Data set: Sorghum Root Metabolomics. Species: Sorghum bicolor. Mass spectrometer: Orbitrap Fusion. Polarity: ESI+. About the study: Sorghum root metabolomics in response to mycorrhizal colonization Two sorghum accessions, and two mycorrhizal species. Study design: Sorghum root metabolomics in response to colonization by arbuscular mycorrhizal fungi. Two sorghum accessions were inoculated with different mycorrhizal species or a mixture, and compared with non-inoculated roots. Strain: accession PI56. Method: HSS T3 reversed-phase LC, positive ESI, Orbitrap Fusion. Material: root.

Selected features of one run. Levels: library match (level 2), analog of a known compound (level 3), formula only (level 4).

Scan(id=1, rt_s=952, precursor_mz=503.4574, charge_state="1+", mz_values=[123.1161, 342.7542, 364.3200, 402.3712, 430.3012, 430.3673, 484.7899, 503.4574], intensity_values=[260, 25, 236, 36, 41, 1000, 29, 215], assignment=["C9H15+", "", "C23H42NO2+", "", "", "C28H48NO2+ (C4H11N lost)", "", "precursor"])
Assignment: Best formula C32H58N2O2 as [M+H]+; not identified further.

Scan(id=2, rt_s=954, precursor_mz=548.3430, charge_state="1+", mz_values=[81.0691, 95.0846, 109.1003, 123.1159, 161.1317, 163.1472, 175.1473, 245.2259, 263.2365, 337.2740], intensity_values=[304, 345, 351, 383, 248, 231, 247, 985, 1000, 533], assignment=["C6H9+", "C7H11+", "C8H13+", "C9H15+", "C12H17+", "C12H19+", "C13H19+", "C18H29+", "C18H31O+", ""])
Assignment: Likely formula C27H46O10 ([M+NH4]+, ion C27H50NO10+). Confidence 0.93.

Scan(id=3, rt_s=956, precursor_mz=503.4570, charge_state="1+", mz_values=[81.0692, 123.1161, 299.0615, 364.3204, 402.3740, 430.3014, 430.3677, 503.4571], intensity_values=[25, 268, 36, 271, 30, 44, 1000, 216], assignment=["", "C9H15+", "", "C23H42NO2+", "", "", "C28H48NO2+ (C4H11N lost)", "precursor"])
Assignment: Best formula C32H58N2O2 as [M+H]+; not identified further.

Scan(id=4, rt_s=956, precursor_mz=522.2825, charge_state="1+", mz_values=[81.0693, 95.0852, 109.1009, 133.1007, 175.1473, 184.0737, 299.0622, 300.0623, 337.2738, 350.2700], intensity_values=[80, 75, 88, 62, 55, 91, 64, 135, 1000, 57], assignment=["C6H9+", "C7H11+", "C8H13+", "C10H13+", "C13H19+", "C5H15NO4P+", "", "", "C21H37O3+", ""])
Assignment: The ion is C24H45NO9P+. Likely class: Glycerophospholipids. Confidence 0.97.

Scan(id=5, rt_s=957, precursor_mz=548.3430, charge_state="1+", mz_values=[81.0695, 95.0850, 109.1007, 123.1162, 161.1319, 163.1477, 175.1478, 245.2262, 263.2368, 337.2740], intensity_values=[279, 363, 337, 368, 306, 255, 255, 1000, 954, 591], assignment=["C6H9+", "C7H11+", "C8H13+", "C9H15+", "C12H17+", "C12H19+", "C13H19+", "C18H29+", "C18H31O+", ""])
Assignment: Likely formula C27H46O10 ([M+NH4]+, ion C27H50NO10+). Confidence 0.93.

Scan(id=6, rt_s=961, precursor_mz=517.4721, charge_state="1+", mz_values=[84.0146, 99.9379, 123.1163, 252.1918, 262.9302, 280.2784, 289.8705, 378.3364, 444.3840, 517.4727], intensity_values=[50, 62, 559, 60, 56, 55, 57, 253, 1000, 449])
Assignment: No annotation.

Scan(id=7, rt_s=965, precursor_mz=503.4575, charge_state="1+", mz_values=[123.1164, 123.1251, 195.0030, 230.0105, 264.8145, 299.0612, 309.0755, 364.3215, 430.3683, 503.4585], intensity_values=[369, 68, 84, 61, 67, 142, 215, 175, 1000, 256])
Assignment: Unknown.

Scan(id=8, rt_s=968, precursor_mz=517.4730, charge_state="1+", mz_values=[81.0695, 123.1161, 196.1338, 210.1468, 378.3361, 444.3836, 517.4733], intensity_values=[38, 732, 26, 29, 178, 1000, 514], assignment=["", "C9H15+", "", "", "C24H44NO2+", "C29H50NO2+ (C4H11N lost)", "precursor"])
Assignment: Best formula C33H60N2O2 as [M+H]+; not identified further.

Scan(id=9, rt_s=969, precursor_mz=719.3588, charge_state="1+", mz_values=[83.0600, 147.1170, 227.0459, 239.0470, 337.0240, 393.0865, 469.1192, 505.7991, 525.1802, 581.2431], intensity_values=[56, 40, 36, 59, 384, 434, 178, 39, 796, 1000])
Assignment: Unassigned.

Scan(id=10, rt_s=974, precursor_mz=529.2985, charge_state="1+", mz_values=[80.0008, 181.8187, 199.0207, 353.2667, 395.2758, 519.5024, 529.2983], intensity_values=[48, 60, 72, 266, 96, 46, 1000], assignment=["", "", "C6H8NaO6+", "C21H37O4+", "C21H40NaO5+", "", "precursor"])
Assignment: Likely formula C25H46O10 ([M+Na]+, ion C25H46NaO10+). Confidence 0.96.

Scan(id=11, rt_s=975, precursor_mz=517.4727, charge_state="1+", mz_values=[81.0695, 103.0709, 123.1161, 168.1008, 315.9411, 378.3364, 416.3888, 426.3688, 444.3832, 517.4725], intensity_values=[31, 18, 553, 20, 16, 185, 24, 22, 1000, 406], assignment=["", "", "C9H15+", "", "", "C24H44NO2+", "", "", "C29H50NO2+ (C4H11N lost)", "precursor"])
Assignment: Formula C33H60N2O2 ([M+H]+), rings plus double bonds: 5. No structure assigned.

Scan(id=12, rt_s=978, precursor_mz=547.5198, charge_state="1+", mz_values=[81.0691, 123.1158, 182.1161, 196.1320, 238.1798, 252.1971, 408.3832, 446.4350, 474.4300, 547.5193], intensity_values=[52, 664, 19, 20, 23, 16, 238, 45, 1000, 475], assignment=["C6H9+", "C9H15+", "", "", "", "", "C26H50NO2+", "C30H56NO+", "C31H56NO2+ (C4H11N lost)", "precursor"])
Assignment: Likely formula C35H66N2O2 ([M+H]+, ion C35H67N2O2+). Confidence 0.92.
Possible structures for C35H66N2O2 [M+H]+ (probability): 18% CCCCCCCCCCCCCCCCCCCCCCC1CC(=O)N(C2CC(C)(C)NC(C)(C)C2)C1=O (in silico) | 5% CCCCCCCCCCCCCCCCC(C)C(C)CC1C(=O)N(C2CC(C)(C)NC(C)(C)C2)C(=O)C1C | 4% CCCCCCCCCCCCCCCCCCC(C)CC1C(=O)N(C2CC(C)(C)NC(C)(C)C2)C(=O)C1C | 73% not listed

Scan(id=13, rt_s=981, precursor_mz=269.0808, charge_state="1+", mz_values=[134.0529, 149.9545, 181.8403, 226.0624, 244.2885, 254.0573, 269.0807], intensity_values=[34, 29, 32, 215, 30, 235, 1000], assignment=["", "", "", "C14H10O3+•", "", "C15H10O4+•", "precursor"])
Assignment: Likely formula C16H12O4 ([M+H]+, ion C16H13O4+). Confidence 0.95.
Possible structures for C16H12O4 [M+H]+ (probability): 13% Tectochrysin, COc1cc(O)c2c(=O)cc(-c3ccccc3)oc2c1 | 87% not listed

Scan(id=14, rt_s=985, precursor_mz=256.2635, charge_state="1+", mz_values=[83.0853, 88.0751, 97.1007, 100.0754, 102.0908, 115.8954, 116.1065, 130.1214, 256.2634], intensity_values=[38, 285, 16, 19, 177, 17, 75, 22, 1000], assignment=["C6H11+", "C4H10NO+", "C7H13+", "C5H10NO+", "C5H12NO+", "", "C6H14NO+", "C7H16NO+", "precursor"])
Assignment: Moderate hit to Palmitamide, C(CCCC)CCCCCCCCCCC(N)=O; C16H33NO as [M+H]+. The formula is firmer than the structure. The spectrum does not place double bonds or branches.

Scan(id=15, rt_s=985, precursor_mz=547.5198, charge_state="1+", mz_values=[81.0697, 95.0852, 123.1165, 182.1178, 196.1330, 210.1470, 408.3833, 446.4349, 474.4298, 547.5189], intensity_values=[39, 19, 696, 18, 19, 20, 202, 38, 1000, 424], assignment=["", "", "C9H15+", "", "", "", "C26H50NO2+", "", "C31H56NO2+ (C4H11N lost)", "precursor"])
Assignment: The ion is C35H67N2O2+. Confidence 0.93.

Scan(id=16, rt_s=986, precursor_mz=531.4886, charge_state="1+", mz_values=[81.0695, 123.1161, 274.8785, 392.3517, 430.4052, 458.3237, 458.3991, 458.4754, 526.4529, 531.4885], intensity_values=[29, 324, 24, 263, 50, 28, 1000, 37, 31, 256], assignment=["", "C9H15+", "", "C25H46NO2+", "", "", "C30H52NO2+ (C4H11N lost)", "", "", "precursor"])
Assignment: Formula only (level 4): C34H62N2O2, [M+H]+.

Scan(id=17, rt_s=988, precursor_mz=517.4728, charge_state="1+", mz_values=[81.0695, 102.0758, 123.1166, 179.8245, 197.9340, 297.8127, 378.3364, 444.3833, 517.4731], intensity_values=[25, 19, 348, 22, 20, 21, 235, 1000, 293], assignment=["", "", "C9H15+", "", "", "", "C24H44NO2+", "C29H50NO2+ (C4H11N lost)", "precursor"])
Assignment: C33H61N2O2+ fits the precursor and fragments; [M+H]+ of C33H60N2O2. Structure not assigned.

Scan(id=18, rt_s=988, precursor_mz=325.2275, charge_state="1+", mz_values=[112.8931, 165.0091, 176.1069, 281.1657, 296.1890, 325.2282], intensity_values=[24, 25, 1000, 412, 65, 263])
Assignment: No annotation.

Scan(id=19, rt_s=988, precursor_mz=496.3401, charge_state="1+", mz_values=[86.0960, 104.1064, 120.8434, 143.0300, 184.0730, 313.2749, 325.1963, 433.7979], intensity_values=[53, 317, 43, 32, 1000, 47, 32, 37], assignment=["C5H12N+", "C5H14NO+", "", "", "C5H15NO4P+", "", "", ""])
Assignment: Fragments are those of a lysophosphatidylcholine. Mass fits LPC 16:0, C24H50NO7P, as [M+H]+.

Scan(id=20, rt_s=990, precursor_mz=531.4888, charge_state="1+", mz_values=[81.0695, 123.1161, 299.3710, 333.3205, 392.3521, 430.4024, 458.3991, 458.4745, 531.4882], intensity_values=[36, 341, 20, 20, 303, 32, 1000, 34, 299], assignment=["", "C9H15+", "", "", "C25H46NO2+", "", "C30H52NO2+ (C4H11N lost)", "", "precursor"])
Assignment: C34H63N2O2+ fits the precursor and fragments; [M+H]+ of C34H62N2O2. Structure not assigned.

Scan(id=21, rt_s=993, precursor_mz=547.5197, charge_state="1+", mz_values=[81.0693, 95.0851, 123.1161, 168.1024, 182.1183, 408.3838, 446.4363, 474.3512, 474.4300, 547.5198], intensity_values=[56, 23, 669, 28, 19, 206, 48, 34, 1000, 475], assignment=["C6H9+", "", "C9H15+", "", "", "", "", "", "C31H56NO2+ (C4H11N lost)", "precursor"])
Assignment: Likely formula C35H66N2O2 ([M+H]+, ion C35H67N2O2+). Confidence 0.92.
Possible structures for C35H66N2O2 [M+H]+ (probability): 18% CCCCCCCCCCCCCCCCCCCCCCC1CC(=O)N(C2CC(C)(C)NC(C)(C)C2)C1=O (in silico) | 5% CCCCCCCCCCCCCCCCC(C)C(C)CC1C(=O)N(C2CC(C)(C)NC(C)(C)C2)C(=O)C1C | 4% CCCCCCCCCCCCCCCCCCC(C)CC1C(=O)N(C2CC(C)(C)NC(C)(C)C2)C(=O)C1C | 73% not listed

Scan(id=22, rt_s=997, precursor_mz=496.3398, charge_state="1+", mz_values=[104.1066, 160.9000, 184.0730, 313.2717, 394.0663], intensity_values=[289, 46, 1000, 93, 48], assignment=["C5H14NO+", "", "C5H15NO4P+", "", ""])
Assignment: LPC 16:0, C24H50NO7P, [M+H]+; lysophosphatidylcholine by its class-specific fragments.

Scan(id=23, rt_s=997, precursor_mz=547.5196, charge_state="1+", mz_values=[81.0693, 123.1161, 210.1487, 408.3828, 436.0924, 446.4347, 474.4300, 476.5110, 513.5909, 547.5197], intensity_values=[39, 633, 34, 216, 25, 44, 1000, 24, 24, 515], assignment=["", "C9H15+", "", "C26H50NO2+", "", "C30H56NO+", "C31H56NO2+ (C4H11N lost)", "", "", "precursor"])
Assignment: The ion is C35H67N2O2+. Confidence 0.93.

Scan(id=24, rt_s=1002, precursor_mz=547.5197, charge_state="1+", mz_values=[81.0695, 123.1164, 146.0982, 218.0529, 371.3807, 408.3835, 446.4344, 474.4304, 547.5205], intensity_values=[54, 635, 37, 36, 35, 256, 40, 1000, 444], assignment=["C6H9+", "C9H15+", "", "", "", "C26H50NO2+", "C30H56NO+", "C31H56NO2+ (C4H11N lost)", "precursor"])
Assignment: The ion is C35H67N2O2+. Confidence 0.93.

Scan(id=25, rt_s=1007, precursor_mz=531.4886, charge_state="1+", mz_values=[123.1162, 168.2070, 311.6897, 350.9584, 374.2132, 392.3521, 458.3993, 531.4885], intensity_values=[333, 51, 43, 39, 45, 269, 1000, 241], assignment=["C9H15+", "", "", "", "", "C25H46NO2+", "C30H52NO2+ (C4H11N lost)", "precursor"])
Assignment: C34H63N2O2+ fits the precursor and fragments; [M+H]+ of C34H62N2O2. Structure not assigned.

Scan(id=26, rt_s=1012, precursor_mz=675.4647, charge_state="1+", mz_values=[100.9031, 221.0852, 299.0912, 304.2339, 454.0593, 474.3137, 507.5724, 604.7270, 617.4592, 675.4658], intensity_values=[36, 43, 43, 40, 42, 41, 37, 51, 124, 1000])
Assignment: No annotation.

Scan(id=27, rt_s=1013, precursor_mz=519.4888, charge_state="1+", mz_values=[81.0693, 95.0853, 123.1161, 154.0869, 271.9148, 380.3514, 418.4022, 446.3993, 519.4885], intensity_values=[48, 17, 634, 18, 17, 198, 30, 1000, 429], assignment=["C6H9+", "", "C9H15+", "", "", "C24H46NO2+", "", "C29H52NO2+ (C4H11N lost)", "precursor"])
Assignment: Ion formula probably C33H63N2O2+. Confidence 0.79.

Scan(id=28, rt_s=1016, precursor_mz=519.4885, charge_state="1+", mz_values=[81.0695, 93.8702, 123.1162, 287.7221, 310.8745, 380.3526, 418.4022, 446.3993, 519.4880], intensity_values=[26, 26, 539, 25, 28, 194, 31, 1000, 404], assignment=["", "", "C9H15+", "", "", "", "", "C29H52NO2+ (C4H11N lost)", "precursor"])
Assignment: Ion formula probably C33H63N2O2+. Confidence 0.79.

Scan(id=29, rt_s=1018, precursor_mz=384.3474, charge_state="1+", mz_values=[81.0695, 83.0851, 95.0851, 97.1007, 109.1007, 111.1164, 114.0909, 121.1007, 135.1165, 149.1321], intensity_values=[373, 844, 651, 1000, 429, 500, 439, 521, 698, 519], assignment=["C6H9+", "C6H11+", "C7H11+", "C7H13+", "C8H13+", "C8H15+", "C6H12NO+", "C9H13+", "C10H15+", "C11H17+"])
Assignment: Likely formula C23H45NO3 ([M+H]+, ion C23H46NO3+). Likely class: Fatty Acyls. Confidence 0.97.
Possible structures for C23H45NO3 [M+H]+ (probability): 13% 23-amino-23-oxotricosanoic acid, NC(=O)CCCCCCCCCCCCCCCCCCCCCC(=O)O | 87% not listed

Scan(id=30, rt_s=1022, precursor_mz=338.3419, charge_state="1+", mz_values=[81.0695, 83.0851, 95.0851, 97.1007, 100.0753, 109.1007, 111.1164, 114.0910, 121.1007, 135.1164], intensity_values=[462, 1000, 586, 944, 441, 453, 364, 377, 491, 633], assignment=["C6H9+", "C6H11+", "C7H11+", "C7H13+", "C5H10NO+", "C8H13+", "C8H15+", "C6H12NO+", "C9H13+", "C10H15+"])
Assignment: The ion is C22H44NO+. Confidence 1.00.

Scan(id=31, rt_s=1022, precursor_mz=384.3474, charge_state="1+", mz_values=[81.0695, 83.0851, 95.0851, 97.1007, 109.1007, 111.1164, 114.0909, 121.1007, 135.1164, 149.1321], intensity_values=[383, 814, 592, 1000, 398, 445, 449, 489, 665, 492], assignment=["C6H9+", "C6H11+", "C7H11+", "C7H13+", "C8H13+", "C8H15+", "C6H12NO+", "C9H13+", "C10H15+", "C11H17+"])
Assignment: Likely formula C23H45NO3 ([M+H]+, ion C23H46NO3+). Likely class: Fatty Acyls. Confidence 0.97.
Possible structures for C23H45NO3 [M+H]+ (probability): 13% 23-amino-23-oxotricosanoic acid, NC(=O)CCCCCCCCCCCCCCCCCCCCCC(=O)O | 87% not listed

Scan(id=32, rt_s=1025, precursor_mz=338.3419, charge_state="1+", mz_values=[81.0695, 83.0851, 95.0851, 97.1007, 107.0851, 109.1007, 111.1163, 114.0909, 121.1007, 135.1164], intensity_values=[465, 966, 657, 1000, 422, 435, 386, 404, 591, 611], assignment=["C6H9+", "C6H11+", "C7H11+", "C7H13+", "C8H11+", "C8H13+", "C8H15+", "C6H12NO+", "C9H13+", "C10H15+"])
Assignment: The ion is C22H44NO+. Confidence 1.00.

Scan(id=33, rt_s=1025, precursor_mz=384.3474, charge_state="1+", mz_values=[81.0695, 83.0851, 95.0851, 97.1007, 109.1007, 111.1163, 114.0909, 121.1007, 135.1164, 149.1321], intensity_values=[377, 812, 615, 1000, 467, 449, 442, 562, 663, 502], assignment=["C6H9+", "C6H11+", "C7H11+", "C7H13+", "C8H13+", "C8H15+", "C6H12NO+", "C9H13+", "C10H15+", "C11H17+"])
Assignment: Likely formula C23H45NO3 ([M+H]+, ion C23H46NO3+). Likely class: Fatty Acyls. Confidence 0.97.
Possible structures for C23H45NO3 [M+H]+ (probability): 13% 23-amino-23-oxotricosanoic acid, NC(=O)CCCCCCCCCCCCCCCCCCCCCC(=O)O | 87% not listed

Scan(id=34, rt_s=1028, precursor_mz=338.3419, charge_state="1+", mz_values=[81.0695, 83.0851, 95.0851, 97.1007, 100.0752, 107.0851, 109.1007, 111.1163, 121.1008, 135.1164], intensity_values=[434, 901, 616, 1000, 325, 331, 447, 321, 550, 512], assignment=["C6H9+", "C6H11+", "C7H11+", "C7H13+", "C5H10NO+", "C8H11+", "C8H13+", "C8H15+", "C9H13+", "C10H15+"])
Assignment: The ion is C22H44NO+. May be an in-source fragment. Confidence 1.00.

Scan(id=35, rt_s=1031, precursor_mz=194.1175, charge_state="1+", mz_values=[84.0802, 95.0598, 107.0487, 110.0709, 111.0912, 112.0866, 135.0436, 136.0865, 137.0817, 153.1139], intensity_values=[68, 82, 262, 163, 88, 185, 1000, 93, 85, 109], assignment=["C5H10N+", "", "C7H7O+ (C4H9NO lost)", "", "", "", "C8H7O2+ (C3H9N lost)", "", "", ""])
Assignment: Likely formula C11H15NO2 ([M+H]+, ion C11H16NO2+). Confidence 0.95.

Scan(id=36, rt_s=1032, precursor_mz=338.3420, charge_state="1+", mz_values=[81.0694, 83.0851, 95.0850, 97.1007, 107.0851, 109.1006, 114.0909, 121.1007, 135.1164, 149.1321], intensity_values=[479, 1000, 653, 929, 365, 405, 394, 507, 685, 364], assignment=["C6H9+", "C6H11+", "C7H11+", "C7H13+", "C8H11+", "C8H13+", "C6H12NO+", "C9H13+", "C10H15+", "C11H17+"])
Assignment: The ion is C22H44NO+. Confidence 1.00.

Scan(id=37, rt_s=1032, precursor_mz=384.3473, charge_state="1+", mz_values=[81.0694, 83.0850, 95.0850, 97.1006, 109.1006, 111.1162, 114.0908, 121.1006, 135.1163, 149.1320], intensity_values=[449, 884, 575, 1000, 501, 525, 499, 624, 755, 564], assignment=["C6H9+", "C6H11+", "C7H11+", "C7H13+", "C8H13+", "C8H15+", "C6H12NO+", "C9H13+", "C10H15+", "C11H17+"])
Assignment: Likely formula C23H45NO3 ([M+H]+, ion C23H46NO3+). Confidence 0.91.
Possible structures for C23H45NO3 [M+H]+ (probability): 15% 23-amino-23-oxotricosanoic acid, NC(=O)CCCCCCCCCCCCCCCCCCCCCC(=O)O | 85% not listed

Scan(id=38, rt_s=1035, precursor_mz=338.3420, charge_state="1+", mz_values=[81.0694, 83.0851, 95.0850, 97.0643, 97.1007, 100.0752, 109.1006, 111.1163, 121.1006, 135.1163], intensity_values=[520, 961, 667, 352, 1000, 397, 395, 359, 572, 624], assignment=["C6H9+", "C6H11+", "C7H11+", "C6H9O+", "C7H13+", "C5H10NO+", "C8H13+", "C8H15+", "C9H13+", "C10H15+"])
Assignment: The ion is C22H44NO+. Confidence 1.00.

Scan(id=39, rt_s=1036, precursor_mz=384.3475, charge_state="1+", mz_values=[83.0851, 95.0851, 97.1007, 109.1007, 111.1164, 114.0910, 121.1008, 135.1164, 149.1320, 303.3045], intensity_values=[737, 582, 1000, 414, 393, 394, 469, 592, 418, 323], assignment=["C6H11+", "C7H11+", "C7H13+", "C8H13+", "C8H15+", "C6H12NO+", "C9H13+", "C10H15+", "C11H17+", "C22H39+ (CH7NO3 lost)"])
Assignment: Likely formula C23H45NO3 ([M+H]+, ion C23H46NO3+). Confidence 0.97.
Possible structures for C23H45NO3 [M+H]+ (probability): 13% 23-amino-23-oxotricosanoic acid, NC(=O)CCCCCCCCCCCCCCCCCCCCCC(=O)O | 87% not listed

Scan(id=40, rt_s=1044, precursor_mz=522.2827, charge_state="1+", mz_values=[81.0695, 90.0799, 95.0854, 97.1007, 123.1161, 173.0214, 267.2894, 337.2737, 350.2680, 457.9614], intensity_values=[81, 47, 118, 64, 48, 47, 49, 1000, 67, 46], assignment=["C6H9+", "", "C7H11+", "C7H13+", "C9H15+", "C3H10O6P+", "", "C21H37O3+", "C21H36NO3+", ""])
Assignment: The ion is C24H45NO9P+. Confidence 1.00.
